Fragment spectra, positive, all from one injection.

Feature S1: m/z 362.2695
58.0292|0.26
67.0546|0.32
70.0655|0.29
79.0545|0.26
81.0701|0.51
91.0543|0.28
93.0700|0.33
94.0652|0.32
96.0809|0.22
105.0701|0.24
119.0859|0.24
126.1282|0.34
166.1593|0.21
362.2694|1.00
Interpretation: Ion formula C22H36NO3+; adduct and structure open. Elutes at 338 s.

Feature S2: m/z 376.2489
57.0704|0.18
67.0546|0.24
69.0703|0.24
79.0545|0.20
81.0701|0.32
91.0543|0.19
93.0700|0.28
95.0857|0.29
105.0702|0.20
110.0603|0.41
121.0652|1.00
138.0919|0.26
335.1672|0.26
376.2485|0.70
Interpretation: Ion formula C22H34NO4+; adduct and structure open. Elutes at 338 s.

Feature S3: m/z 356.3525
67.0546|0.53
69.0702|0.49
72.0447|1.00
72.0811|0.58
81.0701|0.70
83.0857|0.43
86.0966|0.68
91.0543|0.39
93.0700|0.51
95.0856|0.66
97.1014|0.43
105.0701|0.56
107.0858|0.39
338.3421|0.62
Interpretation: Ion C22H46NO2+, likely [M+H]+ of C22H45NO2; structure open. Elutes at 338 s.

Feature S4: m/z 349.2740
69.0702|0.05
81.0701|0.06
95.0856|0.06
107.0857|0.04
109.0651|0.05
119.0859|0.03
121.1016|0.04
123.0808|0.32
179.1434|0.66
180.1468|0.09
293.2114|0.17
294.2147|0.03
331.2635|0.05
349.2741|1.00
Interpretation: Ion C22H37O3+, likely [M+H]+ of C22H36O3; structure open. Elutes at 339 s.
Chance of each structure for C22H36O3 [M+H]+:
  CCCC=Cc1oc(CCCCCCCCCCC(=O)O)c(C)c1C: 0.41
  something else: 0.59

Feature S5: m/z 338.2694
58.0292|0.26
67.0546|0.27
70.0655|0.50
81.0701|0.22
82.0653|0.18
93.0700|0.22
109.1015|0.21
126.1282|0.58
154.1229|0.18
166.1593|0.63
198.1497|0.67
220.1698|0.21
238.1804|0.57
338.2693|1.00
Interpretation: Ion formula C20H36NO3+; adduct and structure open. Elutes at 340 s.

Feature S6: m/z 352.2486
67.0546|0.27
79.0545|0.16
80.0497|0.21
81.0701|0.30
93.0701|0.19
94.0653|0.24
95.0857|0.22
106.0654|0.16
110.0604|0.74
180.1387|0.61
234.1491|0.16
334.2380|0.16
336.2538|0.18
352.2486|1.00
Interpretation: Ion formula C20H34NO4+; adduct and structure open. Elutes at 340 s.

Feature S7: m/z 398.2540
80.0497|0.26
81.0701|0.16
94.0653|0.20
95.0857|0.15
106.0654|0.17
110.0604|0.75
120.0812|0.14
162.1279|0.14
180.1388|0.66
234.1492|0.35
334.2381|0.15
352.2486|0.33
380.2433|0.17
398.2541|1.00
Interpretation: Ion formula C21H36NO6+; adduct and structure open. Elutes at 340 s.

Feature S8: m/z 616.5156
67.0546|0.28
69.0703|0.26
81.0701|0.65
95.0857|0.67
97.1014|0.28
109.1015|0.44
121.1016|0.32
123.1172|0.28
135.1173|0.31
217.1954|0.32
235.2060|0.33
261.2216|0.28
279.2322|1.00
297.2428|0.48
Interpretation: Ion formula C35H70NO7+; adduct and structure open. Class: Fatty Acyls. Elutes at 341 s.

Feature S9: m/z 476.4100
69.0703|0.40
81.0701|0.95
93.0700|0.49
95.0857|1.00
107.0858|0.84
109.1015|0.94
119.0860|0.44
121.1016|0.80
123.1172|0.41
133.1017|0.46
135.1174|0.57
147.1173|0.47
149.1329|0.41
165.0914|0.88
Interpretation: Ion C30H54NO3+, likely [M+NH4]+ of C30H50O3; structure open. Class: Prenol lipids. Elutes at 342 s.

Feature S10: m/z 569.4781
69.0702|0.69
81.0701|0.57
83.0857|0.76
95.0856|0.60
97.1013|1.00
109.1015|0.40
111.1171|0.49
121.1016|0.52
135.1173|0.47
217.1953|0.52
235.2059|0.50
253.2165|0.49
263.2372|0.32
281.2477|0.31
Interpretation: Tentative composition C34H65O6+. Elutes at 343 s.

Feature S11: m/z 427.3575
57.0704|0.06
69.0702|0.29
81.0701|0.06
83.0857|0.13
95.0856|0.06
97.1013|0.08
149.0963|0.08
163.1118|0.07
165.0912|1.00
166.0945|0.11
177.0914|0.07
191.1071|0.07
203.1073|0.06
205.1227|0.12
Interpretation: Ion formula C29H47O2+; adduct and structure open. Class: Prenol lipids. Elutes at 343 s.

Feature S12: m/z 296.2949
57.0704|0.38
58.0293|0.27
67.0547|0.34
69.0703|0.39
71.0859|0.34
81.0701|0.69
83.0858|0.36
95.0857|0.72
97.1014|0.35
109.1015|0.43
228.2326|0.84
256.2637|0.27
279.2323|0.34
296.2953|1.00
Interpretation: Ion C19H38NO+, likely [M+H]+ of C19H37NO; structure open. Elutes at 344 s.

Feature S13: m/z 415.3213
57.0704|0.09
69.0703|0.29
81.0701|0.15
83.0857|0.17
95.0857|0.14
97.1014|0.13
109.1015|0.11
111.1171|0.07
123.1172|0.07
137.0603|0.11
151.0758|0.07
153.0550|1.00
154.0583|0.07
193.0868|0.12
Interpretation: Ion formula C27H43O3+; adduct and structure open. Class: Prenol lipids. Elutes at 345 s.

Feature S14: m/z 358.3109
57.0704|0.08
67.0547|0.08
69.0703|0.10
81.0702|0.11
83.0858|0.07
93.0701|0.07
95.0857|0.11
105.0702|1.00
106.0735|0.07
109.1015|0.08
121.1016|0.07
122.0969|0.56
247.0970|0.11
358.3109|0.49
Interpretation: Ion C24H40NO+, likely [M+H]+ of C24H39NO; structure open. Elutes at 345 s.

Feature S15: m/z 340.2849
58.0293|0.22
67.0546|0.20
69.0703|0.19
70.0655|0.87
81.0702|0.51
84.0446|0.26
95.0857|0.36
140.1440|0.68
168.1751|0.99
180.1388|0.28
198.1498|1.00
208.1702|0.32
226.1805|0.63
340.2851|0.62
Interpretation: Ion formula C20H38NO3+; adduct and structure open. Elutes at 348 s.

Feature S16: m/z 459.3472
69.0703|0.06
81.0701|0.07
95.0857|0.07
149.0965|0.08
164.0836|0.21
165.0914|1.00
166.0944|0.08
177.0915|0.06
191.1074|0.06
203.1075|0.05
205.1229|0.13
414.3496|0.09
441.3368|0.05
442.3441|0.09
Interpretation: Ion formula C29H47O4+; adduct and structure open. Class: Prenol lipids. Elutes at 348 s.

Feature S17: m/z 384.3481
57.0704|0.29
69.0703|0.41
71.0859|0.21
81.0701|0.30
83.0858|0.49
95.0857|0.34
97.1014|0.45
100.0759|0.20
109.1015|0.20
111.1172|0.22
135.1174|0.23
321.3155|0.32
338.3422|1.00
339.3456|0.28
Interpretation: Ion C23H46NO3+, likely [M+H]+ of C23H45NO3; structure open. Elutes at 348 s.

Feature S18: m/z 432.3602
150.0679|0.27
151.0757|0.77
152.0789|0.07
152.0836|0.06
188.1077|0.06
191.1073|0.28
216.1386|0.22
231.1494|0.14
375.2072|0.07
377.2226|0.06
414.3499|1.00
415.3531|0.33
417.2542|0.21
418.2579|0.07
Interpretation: No confident match or formula. Elutes at 349 s.

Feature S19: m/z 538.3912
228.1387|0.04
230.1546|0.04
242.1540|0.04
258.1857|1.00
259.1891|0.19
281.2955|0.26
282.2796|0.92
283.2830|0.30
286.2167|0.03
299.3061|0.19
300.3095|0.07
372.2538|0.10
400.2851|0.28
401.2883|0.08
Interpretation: No confident match or formula. Elutes at 353 s.

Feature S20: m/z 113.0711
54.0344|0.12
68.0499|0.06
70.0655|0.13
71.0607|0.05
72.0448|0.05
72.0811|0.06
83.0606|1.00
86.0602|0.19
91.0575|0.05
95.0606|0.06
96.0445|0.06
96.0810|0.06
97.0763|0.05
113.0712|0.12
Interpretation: Ion C5H9N2O+, likely [M+H]+ of C5H8N2O; structure open. Elutes at 354 s.

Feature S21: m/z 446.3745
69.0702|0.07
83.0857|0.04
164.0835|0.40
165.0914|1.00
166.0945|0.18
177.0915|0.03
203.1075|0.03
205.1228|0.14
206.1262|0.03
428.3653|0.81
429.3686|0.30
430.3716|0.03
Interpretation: Best formula C27H47N3O2 as [M+H]+; not identified further. Elutes at 354 s.

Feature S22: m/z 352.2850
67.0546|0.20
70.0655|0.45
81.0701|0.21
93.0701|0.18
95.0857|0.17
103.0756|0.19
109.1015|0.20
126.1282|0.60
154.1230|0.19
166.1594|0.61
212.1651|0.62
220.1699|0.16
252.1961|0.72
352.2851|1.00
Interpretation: Ion formula C21H38NO3+; adduct and structure open. Elutes at 354 s.

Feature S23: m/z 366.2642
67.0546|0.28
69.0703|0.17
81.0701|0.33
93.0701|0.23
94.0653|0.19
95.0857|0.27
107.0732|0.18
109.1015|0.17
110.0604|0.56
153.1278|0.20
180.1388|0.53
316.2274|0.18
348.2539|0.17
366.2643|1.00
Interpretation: Ion formula C21H36NO4+; adduct and structure open. Elutes at 355 s.

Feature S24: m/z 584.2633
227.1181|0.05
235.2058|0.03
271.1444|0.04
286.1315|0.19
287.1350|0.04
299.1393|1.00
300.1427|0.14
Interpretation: Unassigned. Elutes at 357 s.

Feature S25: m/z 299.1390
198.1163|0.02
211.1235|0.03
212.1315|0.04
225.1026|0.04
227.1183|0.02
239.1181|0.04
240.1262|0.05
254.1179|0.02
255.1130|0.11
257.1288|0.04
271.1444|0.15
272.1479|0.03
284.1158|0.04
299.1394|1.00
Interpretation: Tentative composition C17H19N2O3+. Elutes at 357 s.

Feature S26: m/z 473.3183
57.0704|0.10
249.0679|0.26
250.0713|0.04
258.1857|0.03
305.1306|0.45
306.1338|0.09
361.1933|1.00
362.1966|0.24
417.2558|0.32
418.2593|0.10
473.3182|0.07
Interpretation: Ion C29H46O3P+, likely [M+H]+ of C29H45O3P; structure open. Class: Benzene and substituted derivatives. Elutes at 357 s.
Chance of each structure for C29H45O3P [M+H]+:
  CC(C)(C)c1ccc(OP(C)(=O)Oc2ccc(C(C)(C)C)cc2C(C)(C)C)c(C(C)(C)C)c1: 0.25
  bis(2,4-ditert-butylphenyl) methyl phosphite, COP(Oc1ccc(C(C)(C)C)cc1C(C)(C)C)Oc1ccc(C(C)(C)C)cc1C(C)(C)C: 0.14
  Cc1cc(C(C)(C)C)c(OP(O)Oc2ccc(C(C)(C)C)cc2C(C)(C)C)c(C(C)(C)C)c1: 0.11
  something else: 0.50

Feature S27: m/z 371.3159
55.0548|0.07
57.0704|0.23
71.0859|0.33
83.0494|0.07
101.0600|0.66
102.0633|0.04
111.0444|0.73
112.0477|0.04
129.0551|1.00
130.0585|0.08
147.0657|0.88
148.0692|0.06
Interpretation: Di(2-ethylhexyl) adipate, C22H42O4, [M+H]+, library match (level 2). SMILES CCCCC(CC)COC(=O)CCCCC(=O)OCC(CC)CCCC. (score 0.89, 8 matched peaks). Elutes at 357 s.

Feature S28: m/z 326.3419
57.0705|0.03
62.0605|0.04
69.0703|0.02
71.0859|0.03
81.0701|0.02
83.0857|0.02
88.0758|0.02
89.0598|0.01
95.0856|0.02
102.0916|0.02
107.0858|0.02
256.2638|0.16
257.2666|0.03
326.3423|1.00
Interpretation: Formula C21H43NO, ion [M+H]+. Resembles amylamine-C16:0 (CCCCCCCCCCCCCCCC(=O)NCCCCC) but not peak for peak; possibly an isomer. The spectrum does not place double bonds or branches. Elutes at 358 s.

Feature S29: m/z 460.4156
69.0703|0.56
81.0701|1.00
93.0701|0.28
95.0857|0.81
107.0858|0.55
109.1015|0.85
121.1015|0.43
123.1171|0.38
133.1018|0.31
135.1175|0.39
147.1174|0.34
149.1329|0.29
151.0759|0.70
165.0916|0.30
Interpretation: Ion C30H54NO2+, likely [M+NH4]+ of C30H50O2; structure open. Class: Prenol lipids. Elutes at 361 s.
Chance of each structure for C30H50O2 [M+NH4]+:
  diepoxysqualene, CC(=CCCC=C(C)CCC=C(C)CCC1OC1(C)C)CCC=C(C)CCC1OC1(C)C: 0.20
  CC(=CCCC=C(C)CCC1OC1(C)C)CCC=C(C)CCC=C(C)CCC1OC1(C)C: 0.03
  something else: 0.77

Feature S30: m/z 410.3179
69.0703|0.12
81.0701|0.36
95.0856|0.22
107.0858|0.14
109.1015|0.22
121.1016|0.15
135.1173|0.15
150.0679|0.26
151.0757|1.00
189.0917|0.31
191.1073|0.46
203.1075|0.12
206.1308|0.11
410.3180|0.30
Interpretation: Level 4: C28H42O2+. Elutes at 361 s.

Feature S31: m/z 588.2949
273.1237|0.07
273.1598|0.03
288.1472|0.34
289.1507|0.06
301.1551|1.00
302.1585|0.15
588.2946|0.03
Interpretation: No annotation. Elutes at 363 s.

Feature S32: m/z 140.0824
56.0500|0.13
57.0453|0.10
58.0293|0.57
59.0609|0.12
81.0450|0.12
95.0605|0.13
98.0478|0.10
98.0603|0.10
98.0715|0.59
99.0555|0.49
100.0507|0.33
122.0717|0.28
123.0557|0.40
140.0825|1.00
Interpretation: Ion formula C6H10N3O+; adduct and structure open. Elutes at 363 s.

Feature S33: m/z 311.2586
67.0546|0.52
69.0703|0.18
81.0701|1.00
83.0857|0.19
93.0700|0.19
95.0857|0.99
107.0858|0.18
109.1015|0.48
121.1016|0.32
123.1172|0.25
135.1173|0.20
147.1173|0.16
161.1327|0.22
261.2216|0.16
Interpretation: Ion formula C19H35O3+; adduct and structure open. Elutes at 365 s.

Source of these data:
Sample origin: Mus musculus
Mass spectrometer: Q-Exactive
Study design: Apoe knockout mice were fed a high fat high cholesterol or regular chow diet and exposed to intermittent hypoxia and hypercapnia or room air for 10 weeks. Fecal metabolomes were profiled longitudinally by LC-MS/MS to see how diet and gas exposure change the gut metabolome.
Material: feces
Genotype: Apoe knockout
Project: ApoEKO IHC mousegut
